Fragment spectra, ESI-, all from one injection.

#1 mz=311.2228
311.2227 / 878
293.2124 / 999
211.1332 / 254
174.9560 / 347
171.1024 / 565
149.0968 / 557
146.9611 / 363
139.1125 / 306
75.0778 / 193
Ion formula probably C18H31O4-. Eluted at 926 s. CE 30.
Peak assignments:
m/z 139.1125 C9H15O- (C9H16O3 lost)
m/z 149.0968 C10H13O- (C8H18O3 lost)
m/z 171.1024 C9H15O3- (C9H16O lost)
m/z 211.1332 C12H19O3- (C6H12O lost)
m/z 293.2124 C18H29O3- (H2O lost)
m/z 311.2227 C18H31O4- (precursor)

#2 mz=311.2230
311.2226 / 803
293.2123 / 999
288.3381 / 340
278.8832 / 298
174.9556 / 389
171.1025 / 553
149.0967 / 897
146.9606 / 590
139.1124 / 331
Ion formula C18H31O4-; adduct and structure open. Eluted at 941 s. CE 30.
Peak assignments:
m/z 139.1124 C9H15O- (C9H16O3 lost)
m/z 149.0967 C10H13O- (C8H18O3 lost)
m/z 171.1025 C9H15O3- (C9H16O lost)
m/z 293.2123 C18H29O3- (H2O lost)
m/z 311.2226 C18H31O4- (precursor)

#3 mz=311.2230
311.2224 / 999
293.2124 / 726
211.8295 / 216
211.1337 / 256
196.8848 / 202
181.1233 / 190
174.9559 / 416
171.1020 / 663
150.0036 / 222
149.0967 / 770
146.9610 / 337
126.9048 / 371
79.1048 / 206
Ion formula C18H31O4-; adduct and structure open. Eluted at 954 s. CE 30.
Peak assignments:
m/z 149.0967 C10H13O- (C8H18O3 lost)
m/z 171.1020 C9H15O3- (C9H16O lost)
m/z 181.1233 C11H17O2- (C7H14O2 lost)
m/z 211.1337 C12H19O3- (C6H12O lost)
m/z 293.2124 C18H29O3- (H2O lost)
m/z 311.2224 C18H31O4- (precursor)

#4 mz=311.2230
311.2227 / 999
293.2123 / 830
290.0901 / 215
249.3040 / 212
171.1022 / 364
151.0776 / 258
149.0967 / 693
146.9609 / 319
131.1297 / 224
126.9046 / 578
Ion formula C18H31O4-; adduct and structure open. Eluted at 961 s. CE 30.
Peak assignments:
m/z 149.0967 C10H13O- (C8H18O3 lost)
m/z 171.1022 C9H15O3- (C9H16O lost)
m/z 293.2123 C18H29O3- (H2O lost)
m/z 311.2227 C18H31O4- (precursor)

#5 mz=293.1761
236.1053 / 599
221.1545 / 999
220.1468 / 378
Formula only (level 4): ion C17H25O4-; adduct uncertain. Eluted at 967 s. CE 30.
Peak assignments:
m/z 220.1468 C14H20O2-•
m/z 221.1545 C14H21O2- (C3H4O2 lost)
m/z 236.1053 C13H16O4-•

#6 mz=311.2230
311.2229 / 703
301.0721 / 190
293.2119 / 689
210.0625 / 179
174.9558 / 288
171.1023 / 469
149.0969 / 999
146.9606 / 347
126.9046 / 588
Ion formula C18H31O4-; adduct and structure open. Eluted at 969 s. CE 30.
Peak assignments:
m/z 149.0969 C10H13O- (C8H18O3 lost)
m/z 171.1023 C9H15O3- (C9H16O lost)
m/z 293.2119 C18H29O3- (H2O lost)
m/z 311.2229 C18H31O4- (precursor)

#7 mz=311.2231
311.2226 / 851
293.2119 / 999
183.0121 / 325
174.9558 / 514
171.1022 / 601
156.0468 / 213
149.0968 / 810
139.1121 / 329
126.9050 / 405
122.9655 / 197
Ion formula C18H31O4-; adduct and structure open. Eluted at 976 s. CE 30.
Peak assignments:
m/z 139.1121 C9H15O- (C9H16O3 lost)
m/z 149.0968 C10H13O- (C8H18O3 lost)
m/z 171.1022 C9H15O3- (C9H16O lost)
m/z 293.2119 C18H29O3- (H2O lost)
m/z 311.2226 C18H31O4- (precursor)

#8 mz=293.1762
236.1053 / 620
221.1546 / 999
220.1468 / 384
Precursor ion composition C17H25O4-; no structure assigned. Eluted at 981 s. CE 30.
Peak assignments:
m/z 220.1468 C14H20O2-•
m/z 221.1546 C14H21O2- (C3H4O2 lost)
m/z 236.1053 C13H16O4-•

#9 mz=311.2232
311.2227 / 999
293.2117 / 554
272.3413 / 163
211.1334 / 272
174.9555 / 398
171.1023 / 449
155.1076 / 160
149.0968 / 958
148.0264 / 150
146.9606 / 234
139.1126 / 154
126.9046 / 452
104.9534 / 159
Ion formula C18H31O4-; adduct and structure open. Eluted at 991 s. CE 30.
Peak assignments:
m/z 139.1126 C9H15O- (C9H16O3 lost)
m/z 149.0968 C10H13O- (C8H18O3 lost)
m/z 155.1076 C9H15O2- (C9H16O2 lost)
m/z 171.1023 C9H15O3- (C9H16O lost)
m/z 211.1334 C12H19O3- (C6H12O lost)
m/z 293.2117 C18H29O3- (H2O lost)
m/z 311.2227 C18H31O4- (precursor)

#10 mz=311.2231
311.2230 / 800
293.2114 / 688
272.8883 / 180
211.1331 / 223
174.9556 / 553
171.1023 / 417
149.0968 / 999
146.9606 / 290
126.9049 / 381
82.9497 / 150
Ion formula C18H31O4-; adduct and structure open. Eluted at 1012 s. CE 30.
Peak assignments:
m/z 149.0968 C10H13O- (C8H18O3 lost)
m/z 171.1023 C9H15O3- (C9H16O lost)
m/z 211.1331 C12H19O3- (C6H12O lost)
m/z 293.2114 C18H29O3- (H2O lost)
m/z 311.2230 C18H31O4- (precursor)

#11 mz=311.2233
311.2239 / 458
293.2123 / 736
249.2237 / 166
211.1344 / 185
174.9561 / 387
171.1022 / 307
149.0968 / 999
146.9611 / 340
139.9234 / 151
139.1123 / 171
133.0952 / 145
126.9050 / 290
Ion formula C18H31O4-; adduct and structure open. Eluted at 1019 s. CE 30.
Peak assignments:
m/z 139.1123 C9H15O- (C9H16O3 lost)
m/z 149.0968 C10H13O- (C8H18O3 lost)
m/z 171.1022 C9H15O3- (C9H16O lost)
m/z 211.1344 C12H19O3- (C6H12O lost)
m/z 249.2237 C17H29O- (CH2O3 lost)
m/z 293.2123 C18H29O3- (H2O lost)
m/z 311.2239 C18H31O4- (precursor)

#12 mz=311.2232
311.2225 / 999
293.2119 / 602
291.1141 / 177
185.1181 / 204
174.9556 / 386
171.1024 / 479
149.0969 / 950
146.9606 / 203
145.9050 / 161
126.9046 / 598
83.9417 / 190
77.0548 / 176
Ion formula C18H31O4-; adduct and structure open. Eluted at 1027 s. CE 30.
Peak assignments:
m/z 149.0969 C10H13O- (C8H18O3 lost)
m/z 171.1024 C9H15O3- (C9H16O lost)
m/z 185.1181 C10H17O3- (C8H14O lost)
m/z 293.2119 C18H29O3- (H2O lost)
m/z 311.2225 C18H31O4- (precursor)

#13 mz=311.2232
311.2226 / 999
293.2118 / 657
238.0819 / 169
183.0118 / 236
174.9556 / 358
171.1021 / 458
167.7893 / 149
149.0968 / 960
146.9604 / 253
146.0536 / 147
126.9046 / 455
Ion formula C18H31O4-; adduct and structure open. Eluted at 1048 s. CE 30.
Peak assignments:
m/z 149.0968 C10H13O- (C8H18O3 lost)
m/z 171.1021 C9H15O3- (C9H16O lost)
m/z 293.2118 C18H29O3- (H2O lost)
m/z 311.2226 C18H31O4- (precursor)

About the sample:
Sample origin: Helicoverpa armigera
Acquired on: Thermo Fusion Tribrid Orbitrap
Preparation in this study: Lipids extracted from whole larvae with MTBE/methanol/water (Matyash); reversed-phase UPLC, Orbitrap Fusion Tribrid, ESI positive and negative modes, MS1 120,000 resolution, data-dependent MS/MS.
Method: negative mode
Time: early response (0.5-6 h)
Material: whole larvae
Medium: artificial diet
Treatment: artificial diet with rCanPI-7 protease inhibitor
Project: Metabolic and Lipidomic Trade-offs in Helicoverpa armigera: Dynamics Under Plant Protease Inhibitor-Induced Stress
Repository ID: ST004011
